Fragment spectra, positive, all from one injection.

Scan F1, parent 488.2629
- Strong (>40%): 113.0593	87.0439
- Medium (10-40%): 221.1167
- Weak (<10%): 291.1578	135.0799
Ion C27H38NO7+, likely [M+NH4]+ of C27H34O7; structure open. Likely class: Benzene and substituted derivatives. Confidence 0.99. Retention 5.6 min.
Annotated peaks: 87.0439 C4H7O2+ | 113.0593 C6H9O2+ | 135.0799 C9H11O+ | 221.1167 C13H17O3+ | 291.1578 C17H23O4+ (C10H15NO3 lost)
Ranked candidates for C27H34O7 [M+NH4]+: 23% C=C(C)C(=O)OCCOCCOc1ccc(C(C)(C)c2ccc(OCCOC(C)=O)cc2)cc1 (in silico) | 77% none of these

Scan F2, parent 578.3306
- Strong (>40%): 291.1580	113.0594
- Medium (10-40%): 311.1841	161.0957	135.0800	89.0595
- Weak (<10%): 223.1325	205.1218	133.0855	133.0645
Ion C31H48NO9+, likely [M+NH4]+ of C31H44O9; structure open. Confidence 0.94. Retention 4.9 min.
Annotated peaks: 113.0594 C6H9O2+ | 135.0800 C9H11O+ | 161.0957 C11H13O+ | 205.1218 C13H17O2+ | 291.1580 C17H23O4+ | 311.1841 C17H27O5+
Ranked candidates for C31H44O9 [M+NH4]+: 19% C=C(C)C(=O)OCCOCCOc1ccc(C(C)(C)c2ccc(OCCOCCOCCOCCO)cc2)cc1 (in silico) | 81% none of these

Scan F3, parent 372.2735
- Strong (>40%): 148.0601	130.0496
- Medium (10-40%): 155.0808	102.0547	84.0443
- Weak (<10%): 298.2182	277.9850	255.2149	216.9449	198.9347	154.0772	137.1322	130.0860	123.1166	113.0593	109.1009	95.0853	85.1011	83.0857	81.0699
Ion C20H38NO5+, likely [M+H]+ of C20H37NO5; structure open. Confidence 0.99. Retention 5.4 min.
Annotated peaks: 81.0699 C6H9+ | 84.0443 C4H6NO+ | 95.0853 C7H11+ | 102.0547 C4H8NO2+ | 109.1009 C8H13+ | 113.0593 C6H9O2+ | 130.0496 C5H8NO3+ | 148.0601 C5H10NO4+
Ranked candidates for C20H37NO5 [M+H]+: 10% 2-(pentadecanoylamino)pentanedioic acid, CCCCCCCCCCCCCCC(=O)NC(CCC(=O)O)C(=O)O (in silico) | 90% none of these

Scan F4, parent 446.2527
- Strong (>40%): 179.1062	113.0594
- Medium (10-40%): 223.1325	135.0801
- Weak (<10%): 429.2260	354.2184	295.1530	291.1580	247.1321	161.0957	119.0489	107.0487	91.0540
Composition C25H36NO6+; not identified further. Likely class: Benzene and substituted derivatives. Confidence 1.00. Retention 5.3 min.
Annotated peaks: 113.0594 C6H9O2+ | 119.0489 C8H7O+ | 135.0801 C9H11O+ | 179.1062 C11H15O2+ | 223.1325 C13H19O3+ | 247.1321 C15H19O3+ (C10H17NO3 lost) | 429.2260 C25H33O6+ (NH3 lost)

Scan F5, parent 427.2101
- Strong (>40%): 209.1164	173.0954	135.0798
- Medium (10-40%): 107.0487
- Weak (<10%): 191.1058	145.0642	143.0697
Composition C25H31O6+; not identified further. Confidence 0.98. Retention 5.1 min.
Annotated peaks: 107.0487 C7H7O+ | 135.0798 C9H11O+ | 143.0697 C7H11O3+ | 173.0954 C12H13O+ | 191.1058 C12H15O2+ | 209.1164 C12H17O3+

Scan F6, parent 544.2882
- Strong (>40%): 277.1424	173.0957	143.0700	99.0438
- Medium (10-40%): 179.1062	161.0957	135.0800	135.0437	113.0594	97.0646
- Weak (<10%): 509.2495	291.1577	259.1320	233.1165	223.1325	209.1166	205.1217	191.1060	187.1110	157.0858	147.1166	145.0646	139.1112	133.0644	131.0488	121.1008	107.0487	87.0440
Ion C30H42NO8+, likely [M+NH4]+ of C30H38O8; structure open. Confidence 0.93. Retention 5.3 min.
Annotated peaks: 97.0646 C6H9O+ | 99.0438 C5H7O2+ | 113.0594 C6H9O2+ | 121.1008 C9H13+ | 135.0437 C8H7O2+ | 135.0800 C9H11O+ | 143.0700 C7H11O3+ | 157.0858 C8H13O3+ | 161.0957 C11H13O+ | 173.0957 C12H13O+ | 179.1062 C11H15O2+ | 205.1217 C13H17O2+ | 223.1325 C13H19O3+ | 233.1165 C14H17O3+ | 277.1424 C16H21O4+
Ranked candidates for C30H38O8 [M+NH4]+: 9% C=C(C)C(=O)OCC(O)COc1ccc(C(C)(C)c2ccc(OCC(COC(=O)C(=C)C)OC)cc2)cc1 (in silico) | 6% C=C(C)C(=O)OCC(O)COc1ccc(C(C)(C)c2ccc(OCC(COC)OC(=O)C(=C)C)cc2)cc1 (in silico) | 5% C=C(C)C(=O)OCC(O)COc1ccc(C(C)(C)c2ccc(OCC(O)COC(=O)C(=C)C)cc2C)cc1 | 80% none of these

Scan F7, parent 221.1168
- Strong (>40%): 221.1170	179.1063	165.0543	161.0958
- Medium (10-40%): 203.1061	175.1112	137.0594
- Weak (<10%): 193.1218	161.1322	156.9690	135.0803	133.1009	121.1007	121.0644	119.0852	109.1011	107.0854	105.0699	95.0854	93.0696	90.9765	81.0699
Composition C13H17O3+; not identified further. Confidence 1.00. Retention 5.2 min.
Annotated peaks: 81.0699 C6H9+ (C7H8O3 lost) | 95.0854 C7H11+ (C6H6O3 lost) | 119.0852 C9H11+ (C4H6O3 lost) | 133.1009 C10H13+ (C3H4O3 lost) | 137.0594 C8H9O2+ (C5H8O lost) | 161.0958 C11H13O+ (C2H4O2 lost) | 165.0543 C9H9O3+ (C4H8 lost) | 175.1112 C12H15O+ (CH2O2 lost) | 179.1063 C11H15O2+ (C2H2O lost) | 193.1218 C12H17O2+ (CO lost) | 203.1061 C13H15O2+ (H2O lost) | 221.1170 C13H17O3+ precursor

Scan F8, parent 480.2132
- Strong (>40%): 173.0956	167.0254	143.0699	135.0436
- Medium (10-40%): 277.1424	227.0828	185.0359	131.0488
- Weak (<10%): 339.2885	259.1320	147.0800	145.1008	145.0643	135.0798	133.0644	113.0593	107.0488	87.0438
Ion C25H35ClNO6+, likely [M+NH4]+ of C25H31ClO6; structure open. Confidence 0.97. Retention 5.1 min.
Annotated peaks: 131.0488 C9H7O+ | 135.0436 C8H7O2+ | 143.0699 C7H11O3+ | 167.0254 C9H8ClO+ | 173.0956 C12H13O+ | 185.0359 C9H10ClO2+ | 227.0828 C12H16ClO2+ | 277.1424 C16H21O4+
Ranked candidates for C25H31ClO6 [M+NH4]+: 22% C=C(C)C(=O)OCC(O)COc1ccc(C(C)(C)c2ccc(OCC(O)CCl)cc2)cc1 (in silico) | 78% none of these

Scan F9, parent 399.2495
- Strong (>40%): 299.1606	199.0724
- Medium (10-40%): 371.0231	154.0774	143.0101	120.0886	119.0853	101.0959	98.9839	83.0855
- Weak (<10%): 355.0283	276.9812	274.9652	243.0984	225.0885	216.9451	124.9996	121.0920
Level 3: C18H39O7P | [M+H]+ | Tri(butoxyethyl)phosphate or isomer | CCCCOCCOP(=O)(OCCOCCCC)OCCOCCCC. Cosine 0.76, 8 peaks. Retention 5.3 min.
Annotated peaks: 83.0855 C6H11+ | 98.9839 H4O4P+ | 101.0959 C6H13O+ | 124.9996 C2H6O4P+ | 143.0101 C2H8O5P+ | 199.0724 C6H16O5P+ | 225.0885 C8H18O5P+ (C10H22O2 lost) | 243.0984 C8H20O6P+ (C10H20O lost) | 299.1606 C12H28O6P+ (C6H12O lost)

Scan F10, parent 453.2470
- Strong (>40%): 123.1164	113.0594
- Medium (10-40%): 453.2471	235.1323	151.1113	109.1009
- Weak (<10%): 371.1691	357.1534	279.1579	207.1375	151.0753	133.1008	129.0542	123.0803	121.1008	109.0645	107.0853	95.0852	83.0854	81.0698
Composition C24H37O8+; not identified further. Confidence 0.95. Retention 5.6 min.
Annotated peaks: 81.0698 C6H9+ | 83.0854 C6H11+ | 107.0853 C8H11+ | 109.0645 C7H9O+ | 109.1009 C8H13+ | 113.0594 C6H9O2+ | 123.1164 C9H15+ | 129.0542 C6H9O3+ | 133.1008 C10H13+ | 151.1113 C10H15O+ | 207.1375 C13H19O2+ | 235.1323 C14H19O3+ | 453.2471 C24H37O8+ precursor

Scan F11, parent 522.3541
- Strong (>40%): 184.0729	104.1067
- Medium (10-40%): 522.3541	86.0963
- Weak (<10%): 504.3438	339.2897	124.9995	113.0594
Lipid: LPC 18:1 (C26H52NO7P, [M+H]+). Retention 5.2 min.
Annotated peaks: 86.0963 C5H12N+ | 104.1067 C5H14NO+ | 124.9995 C2H6O4P+ | 184.0729 C5H15NO4P+ | 504.3438 C26H51NO6P+ (H2O lost) | 522.3541 C26H53NO7P+ precursor

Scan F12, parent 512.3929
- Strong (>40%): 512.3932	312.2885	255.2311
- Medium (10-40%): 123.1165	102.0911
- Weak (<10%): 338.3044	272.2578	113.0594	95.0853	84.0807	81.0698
Best ion formula, uncertain: C29H54NO6+. Confidence 0.77. Retention 5.3 min.
Annotated peaks: 81.0698 C6H9+ | 84.0807 C5H10N+ | 102.0911 C5H12NO+ | 123.1165 C9H15+ | 255.2311 C16H31O2+ | 312.2885 C19H38NO2+ | 338.3044 C21H40NO2+ (C8H14O4 lost) | 512.3932 C29H54NO6+ precursor

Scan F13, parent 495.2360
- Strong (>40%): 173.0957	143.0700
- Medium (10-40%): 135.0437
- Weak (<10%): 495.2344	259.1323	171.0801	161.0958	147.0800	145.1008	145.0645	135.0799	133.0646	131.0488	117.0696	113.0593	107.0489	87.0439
Composition C29H35O7+; not identified further. Likely class: Benzene and substituted derivatives. Confidence 1.00. Retention 5.3 min.
Annotated peaks: 87.0439 C4H7O2+ | 107.0489 C7H7O+ | 117.0696 C9H9+ | 131.0488 C9H7O+ | 135.0437 C8H7O2+ | 143.0700 C7H11O3+ | 145.0645 C10H9O+ | 145.1008 C11H13+ | 171.0801 C12H11O+ | 173.0957 C12H13O+ | 259.1323 C16H19O3+ | 495.2344 C29H35O7+ precursor

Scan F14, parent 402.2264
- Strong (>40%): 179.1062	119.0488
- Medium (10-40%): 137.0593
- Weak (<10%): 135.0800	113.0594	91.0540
Composition C23H32NO5+; not identified further. Confidence 1.00. Retention 5.3 min.
Annotated peaks: 91.0540 C7H7+ | 113.0594 C6H9O2+ | 119.0488 C8H7O+ | 137.0593 C8H9O2+ | 179.1062 C11H15O2+

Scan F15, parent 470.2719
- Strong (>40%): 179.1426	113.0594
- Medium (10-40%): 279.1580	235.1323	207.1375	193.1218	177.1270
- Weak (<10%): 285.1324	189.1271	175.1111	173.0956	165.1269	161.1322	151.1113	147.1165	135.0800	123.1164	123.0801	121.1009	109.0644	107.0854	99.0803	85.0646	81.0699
Ion C24H40NO8+, likely [M+NH4]+ of C24H36O8; structure open. Confidence 0.93. Retention 5.1 min.
Annotated peaks: 107.0854 C8H11+ | 113.0594 C6H9O2+ | 121.1009 C9H13+ | 123.0801 C8H11O+ | 135.0800 C9H11O+ | 147.1165 C11H15+ | 151.1113 C10H15O+ | 165.1269 C11H17O+ | 175.1111 C12H15O+ | 177.1270 C12H17O+ | 179.1426 C12H19O+ | 193.1218 C12H17O2+ | 207.1375 C13H19O2+ | 235.1323 C14H19O3+ | 279.1580 C16H23O4+ (C8H17NO4 lost)

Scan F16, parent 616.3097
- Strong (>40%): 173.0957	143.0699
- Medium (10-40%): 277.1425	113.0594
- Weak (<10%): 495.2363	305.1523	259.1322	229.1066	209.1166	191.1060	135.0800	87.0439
Ion C33H46NO10+, likely [M+NH4]+ of C33H42O10; structure open. Confidence 0.95. Retention 5.4 min.
Annotated peaks: 113.0594 C6H9O2+ | 135.0800 C9H11O+ | 143.0699 C7H11O3+ | 173.0957 C12H13O+ | 191.1060 C12H15O2+ | 229.1066 C11H17O5+ | 259.1322 C16H19O3+ | 277.1425 C16H21O4+ | 305.1523 C21H21O2+ | 495.2363 C29H35O7+ (C4H11NO3 lost)

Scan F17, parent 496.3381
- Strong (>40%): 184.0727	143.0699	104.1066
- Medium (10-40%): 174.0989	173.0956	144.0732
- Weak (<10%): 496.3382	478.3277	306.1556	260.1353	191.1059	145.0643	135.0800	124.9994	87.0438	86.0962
lysophosphatidylcholine; LPC 16:0; C24H50NO7P; [M+H]+. Retention 5.0 min.
Annotated peaks: 86.0962 C5H12N+ | 87.0438 C4H7O2+ | 104.1066 C5H14NO+ | 143.0699 C7H11O3+ | 173.0956 C12H13O+ | 184.0727 C5H15NO4P+ | 496.3382 C24H51NO7P+ precursor

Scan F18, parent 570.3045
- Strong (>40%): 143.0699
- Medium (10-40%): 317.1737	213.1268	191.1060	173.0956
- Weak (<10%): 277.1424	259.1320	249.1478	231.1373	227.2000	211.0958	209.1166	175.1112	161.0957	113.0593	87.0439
Ion C32H44NO8+, likely [M+NH4]+ of C32H40O8; structure open. Confidence 0.97. Retention 5.4 min.
Annotated peaks: 87.0439 C4H7O2+ | 143.0699 C7H11O3+ | 173.0956 C12H13O+ | 175.1112 C12H15O+ | 191.1060 C12H15O2+ | 213.1268 C15H17O+ | 231.1373 C15H19O2+ | 249.1478 C15H21O3+ | 277.1424 C16H21O4+ | 317.1737 C19H25O4+

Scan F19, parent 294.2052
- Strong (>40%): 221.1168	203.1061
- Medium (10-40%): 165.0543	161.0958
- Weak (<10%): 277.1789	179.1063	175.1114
Composition C17H28NO3+; not identified further. Confidence 1.00. Retention 5.2 min.
Annotated peaks: 161.0958 C11H13O+ (C6H15NO2 lost) | 165.0543 C9H9O3+ (C8H19N lost) | 175.1114 C12H15O+ (C5H13NO2 lost) | 179.1063 C11H15O2+ (C6H13NO lost) | 221.1168 C13H17O3+ (C4H11N lost)

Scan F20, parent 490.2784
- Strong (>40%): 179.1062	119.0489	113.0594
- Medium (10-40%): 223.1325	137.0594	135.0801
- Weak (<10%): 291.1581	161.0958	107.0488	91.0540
Ion C27H40NO7+, likely [M+NH4]+ of C27H36O7; structure open. Confidence 0.82. Retention 5.2 min.
Annotated peaks: 91.0540 C7H7+ | 113.0594 C6H9O2+ | 119.0489 C8H7O+ | 135.0801 C9H11O+ | 137.0594 C8H9O2+ | 179.1062 C11H15O2+ | 223.1325 C13H19O3+

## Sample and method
Organism: Homo sapiens
Instrument: Q Exactive
Method: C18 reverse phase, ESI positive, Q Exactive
Clinical group: no disease reported
Material: tooth powder
Extract: methanol-water (1:1)
Study: phase2 1000 teeth
